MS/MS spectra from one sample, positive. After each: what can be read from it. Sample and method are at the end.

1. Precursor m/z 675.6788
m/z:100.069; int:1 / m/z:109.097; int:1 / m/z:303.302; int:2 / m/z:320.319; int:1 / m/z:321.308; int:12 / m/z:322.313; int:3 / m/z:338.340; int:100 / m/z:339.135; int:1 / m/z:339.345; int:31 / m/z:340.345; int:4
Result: The ion is C44H87N2O2+. Class: Fatty Acyls. Observed at 34.2 min.

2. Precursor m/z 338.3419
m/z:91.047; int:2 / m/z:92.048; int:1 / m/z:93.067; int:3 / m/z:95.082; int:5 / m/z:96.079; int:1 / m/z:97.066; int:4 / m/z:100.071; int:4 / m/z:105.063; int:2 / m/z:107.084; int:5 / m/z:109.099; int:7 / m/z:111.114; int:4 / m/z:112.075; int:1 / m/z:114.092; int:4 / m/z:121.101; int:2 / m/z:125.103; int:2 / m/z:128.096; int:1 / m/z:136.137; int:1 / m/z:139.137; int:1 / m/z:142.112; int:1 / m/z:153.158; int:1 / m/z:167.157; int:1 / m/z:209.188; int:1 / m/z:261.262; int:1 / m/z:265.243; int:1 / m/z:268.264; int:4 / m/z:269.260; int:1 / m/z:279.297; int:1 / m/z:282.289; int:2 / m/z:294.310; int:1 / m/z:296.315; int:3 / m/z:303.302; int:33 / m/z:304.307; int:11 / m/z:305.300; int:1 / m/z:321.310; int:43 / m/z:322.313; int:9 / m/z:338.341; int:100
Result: The ion is C22H44NO+. Observed at 34.2 min.

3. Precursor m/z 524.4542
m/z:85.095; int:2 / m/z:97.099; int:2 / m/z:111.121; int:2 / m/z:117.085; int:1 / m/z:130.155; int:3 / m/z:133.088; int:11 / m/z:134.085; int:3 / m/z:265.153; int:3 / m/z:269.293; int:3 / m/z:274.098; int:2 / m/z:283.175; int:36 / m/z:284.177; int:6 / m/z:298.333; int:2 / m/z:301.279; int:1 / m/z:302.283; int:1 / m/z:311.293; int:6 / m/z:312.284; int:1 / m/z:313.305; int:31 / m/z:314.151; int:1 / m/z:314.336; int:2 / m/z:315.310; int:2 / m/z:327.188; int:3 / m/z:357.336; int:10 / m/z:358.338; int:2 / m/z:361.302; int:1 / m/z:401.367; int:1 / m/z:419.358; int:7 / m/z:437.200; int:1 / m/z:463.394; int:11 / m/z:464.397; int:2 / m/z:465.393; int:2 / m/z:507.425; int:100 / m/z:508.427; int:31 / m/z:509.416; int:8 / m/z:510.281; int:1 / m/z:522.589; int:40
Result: C28H62NO7+; most likely C28H58O7 as [M+NH4]+. No structure assigned. Observed at 33.1 min.
Chance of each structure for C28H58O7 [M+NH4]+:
CCCCCCCCCCCCCCCCOCCOCCOCCOCCOCCOCCO (52%)
other (48%)

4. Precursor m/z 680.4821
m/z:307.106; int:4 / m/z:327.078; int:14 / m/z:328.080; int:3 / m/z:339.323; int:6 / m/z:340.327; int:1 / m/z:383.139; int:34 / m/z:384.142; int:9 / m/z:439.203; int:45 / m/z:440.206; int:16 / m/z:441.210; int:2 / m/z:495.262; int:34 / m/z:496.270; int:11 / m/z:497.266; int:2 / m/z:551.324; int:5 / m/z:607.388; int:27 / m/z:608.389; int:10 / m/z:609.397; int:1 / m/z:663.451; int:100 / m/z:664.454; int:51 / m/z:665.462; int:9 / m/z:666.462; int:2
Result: The ion is C42H67NO4P+. Class: Organic phosphoric acids and derivatives. Observed at 33.9 min.

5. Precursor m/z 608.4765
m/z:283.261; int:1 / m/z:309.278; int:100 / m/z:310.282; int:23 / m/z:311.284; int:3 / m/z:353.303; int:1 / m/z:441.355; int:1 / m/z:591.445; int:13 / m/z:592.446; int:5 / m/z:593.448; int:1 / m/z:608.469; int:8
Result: C32H66NO9+; most likely C32H62O9 as [M+NH4]+. No structure assigned. Class: Fatty Acyls. Observed at 31.5 min.
Chance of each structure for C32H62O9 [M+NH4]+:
CCCCCCCCC=CCCCCCCCC(=O)OCCOCCOCCOCCOCCOCCOCCO (in silico) (16%)
other (84%)

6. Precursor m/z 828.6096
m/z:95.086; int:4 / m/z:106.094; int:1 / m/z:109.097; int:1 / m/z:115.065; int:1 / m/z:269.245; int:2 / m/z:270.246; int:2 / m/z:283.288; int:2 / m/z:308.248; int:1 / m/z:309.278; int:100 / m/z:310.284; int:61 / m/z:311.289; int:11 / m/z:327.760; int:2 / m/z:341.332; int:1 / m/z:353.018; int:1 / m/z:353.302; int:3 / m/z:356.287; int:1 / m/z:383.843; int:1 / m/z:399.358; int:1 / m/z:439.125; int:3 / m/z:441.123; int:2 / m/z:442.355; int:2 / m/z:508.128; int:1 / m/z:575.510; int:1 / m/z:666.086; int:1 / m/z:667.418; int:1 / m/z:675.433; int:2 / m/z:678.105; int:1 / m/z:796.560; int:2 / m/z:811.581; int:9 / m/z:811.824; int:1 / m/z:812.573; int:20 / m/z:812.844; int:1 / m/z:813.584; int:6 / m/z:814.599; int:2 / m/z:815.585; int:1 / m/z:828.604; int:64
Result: The ion is C42H86NO14+. Observed at 31.2 min.

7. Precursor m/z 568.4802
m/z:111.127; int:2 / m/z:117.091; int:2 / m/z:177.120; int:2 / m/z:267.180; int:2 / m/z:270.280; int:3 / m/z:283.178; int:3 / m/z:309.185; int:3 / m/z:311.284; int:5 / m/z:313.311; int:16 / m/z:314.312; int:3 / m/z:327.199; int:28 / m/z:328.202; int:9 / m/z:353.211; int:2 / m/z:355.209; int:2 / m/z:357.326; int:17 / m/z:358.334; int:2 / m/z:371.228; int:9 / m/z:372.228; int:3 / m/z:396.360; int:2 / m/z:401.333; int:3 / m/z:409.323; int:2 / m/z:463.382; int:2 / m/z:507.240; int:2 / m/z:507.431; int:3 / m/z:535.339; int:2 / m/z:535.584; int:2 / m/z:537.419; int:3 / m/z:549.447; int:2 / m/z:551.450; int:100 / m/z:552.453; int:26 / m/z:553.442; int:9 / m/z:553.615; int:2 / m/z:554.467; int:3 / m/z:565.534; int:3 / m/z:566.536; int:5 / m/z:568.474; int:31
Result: C30H66NO8+; most likely C30H62O8 as [M+NH4]+. No structure assigned. Observed at 33.0 min.
Chance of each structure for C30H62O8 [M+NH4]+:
CCCCCCCCCCCCCCCCOCCOCCOCCOCCOCCOCCOCCO (52%)
CCCCCCCCC(CCCCCC)COCCOCCOCCOCCOCCOCCOCCO (4%)
other (44%)

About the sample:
Species: Bacteria (unidentified marine isolate)
Instrument: micrOTOF-Q II
This injection: material: bacterial culture extract; extract: ethyl acetate; method: C18 reverse phase, ESI positive, micrOTOF-Q II; medium: A1 liquid medium; insecticidal activity class: B
Study: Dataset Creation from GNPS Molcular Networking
